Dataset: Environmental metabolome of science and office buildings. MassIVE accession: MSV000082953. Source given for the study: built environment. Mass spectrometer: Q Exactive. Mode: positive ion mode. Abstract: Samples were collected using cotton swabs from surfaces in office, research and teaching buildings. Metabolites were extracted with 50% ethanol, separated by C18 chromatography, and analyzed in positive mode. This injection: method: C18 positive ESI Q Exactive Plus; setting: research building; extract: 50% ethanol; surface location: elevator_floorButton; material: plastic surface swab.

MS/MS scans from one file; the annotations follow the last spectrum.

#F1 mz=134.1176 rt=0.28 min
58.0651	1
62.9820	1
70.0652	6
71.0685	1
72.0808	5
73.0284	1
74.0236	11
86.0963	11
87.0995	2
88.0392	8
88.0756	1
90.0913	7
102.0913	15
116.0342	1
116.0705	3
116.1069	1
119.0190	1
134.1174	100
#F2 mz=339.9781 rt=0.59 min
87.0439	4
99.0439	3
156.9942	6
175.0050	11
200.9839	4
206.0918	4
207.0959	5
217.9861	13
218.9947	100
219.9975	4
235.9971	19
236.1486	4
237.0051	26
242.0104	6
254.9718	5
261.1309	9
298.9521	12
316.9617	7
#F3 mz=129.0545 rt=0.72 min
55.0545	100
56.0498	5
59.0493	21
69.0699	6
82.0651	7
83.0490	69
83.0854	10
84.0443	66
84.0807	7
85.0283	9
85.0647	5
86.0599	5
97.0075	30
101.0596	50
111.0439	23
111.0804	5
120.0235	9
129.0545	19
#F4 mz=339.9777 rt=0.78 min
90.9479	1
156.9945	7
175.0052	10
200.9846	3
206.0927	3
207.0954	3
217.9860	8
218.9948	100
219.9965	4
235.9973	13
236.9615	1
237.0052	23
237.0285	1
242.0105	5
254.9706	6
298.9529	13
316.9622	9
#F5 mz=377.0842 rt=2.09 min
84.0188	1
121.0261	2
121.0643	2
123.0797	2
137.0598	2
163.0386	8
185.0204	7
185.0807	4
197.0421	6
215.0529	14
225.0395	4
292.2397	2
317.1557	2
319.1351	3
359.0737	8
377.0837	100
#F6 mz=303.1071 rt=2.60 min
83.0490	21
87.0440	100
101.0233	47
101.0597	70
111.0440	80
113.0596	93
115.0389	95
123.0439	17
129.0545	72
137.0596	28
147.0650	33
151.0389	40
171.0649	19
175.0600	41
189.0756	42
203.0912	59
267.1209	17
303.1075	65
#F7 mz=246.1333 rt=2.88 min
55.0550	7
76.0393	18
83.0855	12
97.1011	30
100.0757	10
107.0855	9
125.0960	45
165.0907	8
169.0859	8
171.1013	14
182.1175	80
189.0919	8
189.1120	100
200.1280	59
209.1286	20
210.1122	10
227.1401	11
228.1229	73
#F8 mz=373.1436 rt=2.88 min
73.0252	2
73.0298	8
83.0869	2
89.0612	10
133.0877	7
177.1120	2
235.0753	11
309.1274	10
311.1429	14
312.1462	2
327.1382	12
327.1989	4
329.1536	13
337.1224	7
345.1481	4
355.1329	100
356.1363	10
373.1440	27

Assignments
F1 (134.1176): The ion is C6H16NO2+. Estimated probability 1.00.
Ranked candidates for C6H16NO2 [M]+: diethyl-hydroxy-(2-hydroxyethyl)azanium, CC[N+](O)(CC)CCO: 27%; something else: 73%
Fragment ions: 58.0651 C3H8N+ (C3H8O2 lost); 70.0652 C4H8N+ (C2H8O2 lost); 72.0808 C4H10N+ (C2H6O2 lost); 73.0284 C3H5O2+ (C3H11N lost); 86.0963 C5H12N+ (CH4O2 lost); 88.0756 C4H10NO+ (C2H6O lost); 90.0913 C4H12NO+ (C2H4O lost); 102.0913 C5H12NO+ (CH4O lost); 116.1069 C6H14NO+ (H2O lost); 134.1174 C6H16NO2+ precursor
F2 (339.9781): No confident match or formula.
F3 (129.0545): The ion is C6H9O3+.
Fragment ions: 55.0545 C4H7+ (C2H2O3 lost); 59.0493 C3H7O+ (C3H2O2 lost); 83.0490 C5H7O+ (CH2O2 lost); 85.0283 C4H5O2+ (C2H4O lost); 85.0647 C5H9O+ (CO2 lost); 101.0596 C5H9O2+ (CO lost); 111.0439 C6H7O2+ (H2O lost); 129.0545 C6H9O3+ precursor
F4 (339.9777): Unknown.
F5 (377.0842): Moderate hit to Chlorogenic Acid, O=C(C=Cc1ccc(O)c(O)c1)OC1CC(O)(C(=O)O)CC(O)C1O; C16H18O9 as [M+Na]+. The formula is firmer than the structure.
Fragment ions: 163.0386 C9H7O3+; 185.0204 C9H6NaO3+ (C7H12O6 lost); 197.0421 C7H10NaO5+ (C9H8O4 lost); 215.0529 C7H12NaO6+ (C9H6O3 lost); 359.0737 C16H16NaO8+ (H2O lost); 377.0837 C16H18NaO9+ precursor
F6 (303.1071): The ion is C13H19O8+.
Fragment ions: 83.0490 C5H7O+; 87.0440 C4H7O2+; 101.0233 C4H5O3+; 101.0597 C5H9O2+; 111.0440 C6H7O2+ (C7H12O6 lost); 113.0596 C6H9O2+ (C7H10O6 lost); 115.0389 C5H7O3+ (C8H12O5 lost); 123.0439 C7H7O2+ (C6H12O6 lost); 129.0545 C6H9O3+ (C7H10O5 lost); 137.0596 C8H9O2+ (C5H10O6 lost); 147.0650 C6H11O4+ (C7H8O4 lost); 151.0389 C8H7O3+ (C5H12O5 lost); 171.0649 C8H11O4+ (C5H8O4 lost); 175.0600 C7H11O5+ (C6H8O3 lost); 189.0756 C8H13O5+ (C5H6O3 lost); 203.0912 C9H15O5+ (C4H4O3 lost); 303.1075 C13H19O8+ precursor
F7 (246.1333): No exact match. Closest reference: Suberyl glycine, O=C(O)CCCCCCC(O)=NCC(=O)O ([M+H]+ 232.1179), shifted by +14.0157 (+CH2). Likely C11H19NO5, observed as [M+H]+. Suggests one more CH2 (methylated form or homolog). Treat the relationship as a lead only.
Fragment ions: 55.0550 C4H7+ (C7H13NO5 lost); 76.0393 C2H6NO2+ (C9H14O3 lost); 83.0855 C6H11+ (C5H9NO5 lost); 97.1011 C7H13+ (C4H7NO5 lost); 107.0855 C8H11+ (C3H9NO5 lost); 125.0960 C8H13O+ (C3H7NO4 lost); 165.0907 C10H13O2+ (CH7NO3 lost); 171.1013 C9H15O3+ (C2H5NO2 lost); 182.1175 C10H16NO2+ (CH2O2 + H2O lost); 189.1120 C9H17O4+ (C2H3NO lost); 200.1280 C10H18NO3+ (CH2O2 lost); 210.1122 C11H16NO3+ (2 H2O lost); 228.1229 C11H18NO4+ (H2O lost)
F8 (373.1436): Precursor ion composition C24H21O4+; no structure assigned.
Fragment ions: 235.0753 C16H11O2+ (C8H10O2 lost); 309.1274 C23H17O+ (CH2O2 + H2O lost); 311.1429 C23H19O+ (CH2O3 lost); 327.1382 C23H19O2+ (CH2O2 lost); 329.1536 C23H21O2+ (CO2 lost); 337.1224 C24H17O2+ (2 H2O lost); 345.1481 C23H21O3+ (CO lost); 355.1329 C24H19O3+ (H2O lost); 373.1440 C24H21O4+ precursor
